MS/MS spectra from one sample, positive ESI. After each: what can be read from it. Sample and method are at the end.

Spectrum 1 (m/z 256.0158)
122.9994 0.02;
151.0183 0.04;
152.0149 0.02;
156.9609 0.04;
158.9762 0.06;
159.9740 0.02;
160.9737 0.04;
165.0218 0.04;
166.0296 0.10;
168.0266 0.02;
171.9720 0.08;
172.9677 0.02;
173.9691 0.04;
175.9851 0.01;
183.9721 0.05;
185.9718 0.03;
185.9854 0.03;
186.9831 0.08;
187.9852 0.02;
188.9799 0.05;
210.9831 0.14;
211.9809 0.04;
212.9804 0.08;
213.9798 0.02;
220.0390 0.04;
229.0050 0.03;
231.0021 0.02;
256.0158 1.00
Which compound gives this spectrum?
Peaks explained: 220.0390 C9H7ClN5+, 186.9831 C7H5Cl2N2+, 171.9720 C7H4Cl2N+, 165.0218 C8H6ClN2+. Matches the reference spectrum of lamotrigine. Formula C9H7Cl2N5, ion [M+H]+, structure Nc1nnc(-c2cccc(Cl)c2Cl)c(N)n1. Belongs to Benzenoids > Benzene and substituted derivatives. It comes off at 3.6 min.

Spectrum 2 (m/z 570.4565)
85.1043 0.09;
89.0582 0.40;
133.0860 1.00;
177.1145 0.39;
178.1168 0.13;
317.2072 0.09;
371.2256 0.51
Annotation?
Peaks explained: 371.2256 C16H35O9+, 133.0860 C6H13O3+. Ion formula C29H64NO9+; adduct and structure open. Class: Organooxygen compounds. It comes off at 8.1 min.

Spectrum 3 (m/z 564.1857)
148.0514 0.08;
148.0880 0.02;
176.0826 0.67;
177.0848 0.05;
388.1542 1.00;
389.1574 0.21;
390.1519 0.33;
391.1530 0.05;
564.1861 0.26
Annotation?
Likely formula C25H30ClN5O8 ([M+H]+, ion C25H31ClN5O8+). Class: Diazinanes. It comes off at 3.1 min.
Possible structures for C25H30ClN5O8 [M+H]+ (probability): 0.21 O=C(O)C1OC(Oc2ccc(N3CCN(CCCn4nc5ccccn5c4=O)CC3)cc2Cl)C(O)C(O)C1O (in silico) | 0.79 other

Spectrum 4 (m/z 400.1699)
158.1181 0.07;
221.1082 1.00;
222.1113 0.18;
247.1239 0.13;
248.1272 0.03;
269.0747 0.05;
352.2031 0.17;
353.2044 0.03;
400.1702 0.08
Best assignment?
Main product ions: 352.2031 C21H26N3O2+, 269.0747 C15H13N2OS+, 158.1181 C8H16NO2+. [M+H]+ of Quetiapine Sulfoxide (C21H25N3O3S); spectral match. [O-][S+]1c2ccccc2N=C(N2CCN(CCOCCO)CC2)c2ccccc21. Compound class: Benzothiazepines. It comes off at 4.0 min.

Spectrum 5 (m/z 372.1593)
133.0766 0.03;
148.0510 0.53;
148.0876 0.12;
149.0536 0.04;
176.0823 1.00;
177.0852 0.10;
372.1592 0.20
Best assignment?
Fragment formulas: 176.0823 C9H10N3O+, 148.0876 C8H10N3+, 148.0510 C7H6N3O+. Trazodone, C19H22ClN5O, [M+H]+, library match (level 2). SMILES O=c1n(CCCN2CCN(c3cccc(Cl)c3)CC2)nc2ccccn12. Class: Organoheterocyclic compounds / Diazinanes. It comes off at 4.3 min.

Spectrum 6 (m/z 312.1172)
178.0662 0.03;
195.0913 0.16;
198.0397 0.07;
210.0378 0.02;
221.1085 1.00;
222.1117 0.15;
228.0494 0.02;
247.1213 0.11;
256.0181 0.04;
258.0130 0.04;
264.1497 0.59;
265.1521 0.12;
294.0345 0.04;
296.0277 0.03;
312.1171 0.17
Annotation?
No confident match or formula. It comes off at 4.0 min.

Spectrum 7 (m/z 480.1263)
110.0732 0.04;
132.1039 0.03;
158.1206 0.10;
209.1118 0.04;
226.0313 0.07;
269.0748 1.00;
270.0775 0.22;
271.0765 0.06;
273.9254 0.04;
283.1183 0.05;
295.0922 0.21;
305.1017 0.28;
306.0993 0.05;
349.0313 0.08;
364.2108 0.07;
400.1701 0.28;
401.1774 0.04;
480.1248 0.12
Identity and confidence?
Fragment formulas: 400.1701 C21H26N3O3S+, 349.0313 C15H13N2O4S2+, 269.0748 C15H13N2OS+. Likely formula C21H25N3O6S2 ([M+H]+, ion C21H26N3O6S2+). Class: Benzothiazepines. It comes off at 3.4 min.
Possible structures for C21H25N3O6S2 [M+H]+ (probability): 0.20 O=S(=O)(O)Oc1ccc2c(c1)Sc1ccccc1C(N1CCN(CCOCCO)CC1)=N2 (in silico) | 0.80 other

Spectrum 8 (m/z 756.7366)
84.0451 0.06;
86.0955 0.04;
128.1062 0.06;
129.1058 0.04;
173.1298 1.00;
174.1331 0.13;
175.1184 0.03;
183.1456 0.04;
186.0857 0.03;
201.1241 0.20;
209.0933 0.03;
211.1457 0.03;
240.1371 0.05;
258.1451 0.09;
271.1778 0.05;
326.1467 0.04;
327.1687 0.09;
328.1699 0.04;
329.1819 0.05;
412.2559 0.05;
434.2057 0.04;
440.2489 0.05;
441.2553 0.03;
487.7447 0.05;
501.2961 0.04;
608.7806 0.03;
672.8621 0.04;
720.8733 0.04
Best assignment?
Not annotated. It comes off at 4.1 min.

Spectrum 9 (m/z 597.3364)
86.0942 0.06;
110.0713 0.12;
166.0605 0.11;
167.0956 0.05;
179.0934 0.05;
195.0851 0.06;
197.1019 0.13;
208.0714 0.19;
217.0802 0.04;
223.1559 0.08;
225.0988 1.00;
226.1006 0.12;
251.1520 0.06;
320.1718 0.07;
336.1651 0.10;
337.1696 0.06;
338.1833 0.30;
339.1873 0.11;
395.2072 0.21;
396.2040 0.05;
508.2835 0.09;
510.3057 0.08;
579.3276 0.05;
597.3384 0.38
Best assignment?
Fragments: 225.0988 C9H13N4O3+, 208.0714 C9H10N3O3+, 197.1019 C7H17O6+. Likely formula C26H44N8O8 ([M+H]+, ion C26H45N8O8+). Class: Polypeptides. It comes off at 3.3 min.

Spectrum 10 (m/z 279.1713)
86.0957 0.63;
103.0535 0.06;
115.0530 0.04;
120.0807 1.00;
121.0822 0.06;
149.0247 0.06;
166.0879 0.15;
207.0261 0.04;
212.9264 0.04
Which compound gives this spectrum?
Characteristic ions: 120.0807 phenylalanine immonium, 86.0957 leucine/isoleucine immonium. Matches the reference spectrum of H-Leu-Phe-OH. Formula C15H22N2O3, ion [M+H]+, structure CC(C)CC(N)C(=O)NC(Cc1ccccc1)C(=O)O. Isomers are not excluded. Compound class: Carboxylic acids and derivatives. It comes off at 3.6 min.

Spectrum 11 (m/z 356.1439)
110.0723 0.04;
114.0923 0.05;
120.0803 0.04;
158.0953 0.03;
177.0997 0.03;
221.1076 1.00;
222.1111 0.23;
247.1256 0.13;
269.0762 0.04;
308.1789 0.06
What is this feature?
Likely formula C19H21N3O2S ([M+H]+, ion C19H22N3O2S+). Class: Benzothiazepines. It comes off at 4.0 min.
Possible structures for C19H21N3O2S [M+H]+ (probability): 0.22 O=S1c2ccccc2N=C(N2CCN(CCO)CC2)c2ccccc21 (in silico) | 0.78 other

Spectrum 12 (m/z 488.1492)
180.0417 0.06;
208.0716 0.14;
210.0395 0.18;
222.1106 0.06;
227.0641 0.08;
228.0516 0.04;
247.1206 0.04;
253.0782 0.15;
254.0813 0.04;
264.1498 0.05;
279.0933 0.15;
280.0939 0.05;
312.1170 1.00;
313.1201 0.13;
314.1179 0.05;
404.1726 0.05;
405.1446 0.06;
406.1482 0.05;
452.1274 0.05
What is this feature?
Unassigned. It comes off at 4.4 min.

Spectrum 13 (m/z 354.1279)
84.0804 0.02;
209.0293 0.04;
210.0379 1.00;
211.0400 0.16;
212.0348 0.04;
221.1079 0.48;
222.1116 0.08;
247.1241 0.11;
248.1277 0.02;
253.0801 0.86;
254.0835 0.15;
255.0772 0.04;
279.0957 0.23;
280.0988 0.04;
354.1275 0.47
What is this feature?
Assigned ions: 279.0957 C17H15N2S+, 253.0801 C15H13N2S+, 221.1079 C15H13N2+, 210.0379 C13H8NS+. Likely formula C19H19N3O2S ([M+H]+, ion C19H20N3O2S+). Class: Benzothiazepines. It comes off at 4.3 min.
Possible structures for C19H19N3O2S [M+H]+ (probability): 0.21 O=C(O)CN1CCN(C2=Nc3ccccc3Sc3ccccc32)CC1 (in silico) | 0.79 other

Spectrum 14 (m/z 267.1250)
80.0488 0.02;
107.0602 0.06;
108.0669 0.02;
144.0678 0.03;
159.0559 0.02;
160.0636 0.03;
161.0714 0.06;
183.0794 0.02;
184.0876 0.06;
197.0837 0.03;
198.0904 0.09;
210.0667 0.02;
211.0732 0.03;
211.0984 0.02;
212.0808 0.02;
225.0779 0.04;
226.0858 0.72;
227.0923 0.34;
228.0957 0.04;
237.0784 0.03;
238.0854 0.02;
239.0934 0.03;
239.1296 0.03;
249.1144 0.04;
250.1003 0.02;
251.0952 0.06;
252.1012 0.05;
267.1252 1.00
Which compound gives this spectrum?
Peaks explained: 227.0923 C12H11N4O+, 198.0904 C13H12NO+. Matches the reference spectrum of Nevirapine. Formula C15H14N4O, ion [M+H]+, structure c12nccc(C)c1NC(=O)c1cccnc1N2C1CC1. (Organonitrogen compounds). It comes off at 4.1 min.

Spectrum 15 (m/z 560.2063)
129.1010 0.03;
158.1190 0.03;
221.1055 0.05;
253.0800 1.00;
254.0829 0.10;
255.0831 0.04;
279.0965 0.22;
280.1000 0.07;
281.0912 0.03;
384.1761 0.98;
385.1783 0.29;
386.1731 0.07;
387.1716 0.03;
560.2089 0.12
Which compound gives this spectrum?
Peaks explained: 279.0965 C13H15N2O5+, 253.0800 C15H13N2S+. Likely formula C27H33N3O8S ([M+H]+, ion C27H34N3O8S+). Class: Benzothiazepines. It comes off at 4.2 min.
Possible structures for C27H33N3O8S [M+H]+ (probability): 0.21 O=C(O)C1OC(OCCOCCN2CCN(C3=Nc4ccccc4Sc4ccccc43)CC2)C(O)C(O)C1O (in silico) | 0.79 other

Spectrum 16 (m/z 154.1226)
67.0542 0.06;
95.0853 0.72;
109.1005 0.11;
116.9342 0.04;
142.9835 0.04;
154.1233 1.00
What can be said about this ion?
Fragment formulas: 109.1005 C8H13+, 95.0853 C7H11+. Ion formula C9H16NO+; adduct and structure open. It comes off at 4.2 min.

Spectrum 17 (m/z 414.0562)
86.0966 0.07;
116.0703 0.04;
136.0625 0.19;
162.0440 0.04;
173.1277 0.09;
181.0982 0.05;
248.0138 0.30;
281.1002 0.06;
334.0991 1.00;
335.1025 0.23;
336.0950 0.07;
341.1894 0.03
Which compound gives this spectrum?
Likely formula C17H17N3O4S2 ([M+Na]+, ion C17H17N3NaO4S2+). Class: Benzothiazepines. This ion alone may not settle the call. It comes off at 3.0 min.

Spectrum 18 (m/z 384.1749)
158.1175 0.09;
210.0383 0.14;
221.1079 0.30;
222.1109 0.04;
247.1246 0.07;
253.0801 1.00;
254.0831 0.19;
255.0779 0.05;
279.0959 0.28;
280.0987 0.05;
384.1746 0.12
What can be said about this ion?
Fragments: 279.0959 C17H15N2S+, 253.0801 C15H13N2S+, 221.1079 C15H13N2+, 158.1175 C8H16NO2+. Neutral formula C21H25N3O2S ([M+H]+); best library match Quetiapine, SMILES OCCOCCN1CCN(C2=Nc3ccccc3Sc3ccccc32)CC1. Belongs to Organoheterocyclic compounds > Benzothiazepines. It comes off at 4.5 min.

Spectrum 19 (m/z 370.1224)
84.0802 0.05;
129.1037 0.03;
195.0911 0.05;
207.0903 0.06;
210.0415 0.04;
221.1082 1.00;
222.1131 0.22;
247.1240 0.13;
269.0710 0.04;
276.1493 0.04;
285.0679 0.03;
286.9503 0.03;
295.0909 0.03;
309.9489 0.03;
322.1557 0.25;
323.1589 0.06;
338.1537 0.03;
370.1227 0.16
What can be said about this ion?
Fragment formulas: 322.1557 C19H20N3O2+, 221.1082 C15H13N2+. Likely formula C19H19N3O3S ([M+H]+, ion C19H20N3O3S+). Class: Benzothiazepines. It comes off at 4.1 min.
Possible structures for C19H19N3O3S [M+H]+ (probability): 0.22 O=C(O)CN1CCN(C2=Nc3ccccc3S(=O)c3ccccc32)CC1 (in silico) | 0.78 other

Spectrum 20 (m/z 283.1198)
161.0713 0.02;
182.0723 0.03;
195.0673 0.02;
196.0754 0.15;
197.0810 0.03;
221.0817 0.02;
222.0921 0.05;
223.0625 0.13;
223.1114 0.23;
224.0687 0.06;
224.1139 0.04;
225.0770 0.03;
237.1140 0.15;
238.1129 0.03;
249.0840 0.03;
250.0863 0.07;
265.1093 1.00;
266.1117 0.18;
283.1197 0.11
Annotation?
Losses: H2O (water) to 265.1093, C4H8O2 (C4H8O2) to 195.0673. Neutral formula C15H14N4O2 ([M+H]+); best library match 12-Hydroxynevirapine, SMILES O=C1Nc2c(CO)ccnc2N(C2CC2)c2ncccc21. It comes off at 3.7 min.

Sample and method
Sample origin: Homo sapiens
Instrument: maXis
Run details: method: C18 reverse phase, positive ESI, Bruker maXis Impact HD; material: blood plasma; extract: ethanol-water (9:1); clinical group: AIDS
Project: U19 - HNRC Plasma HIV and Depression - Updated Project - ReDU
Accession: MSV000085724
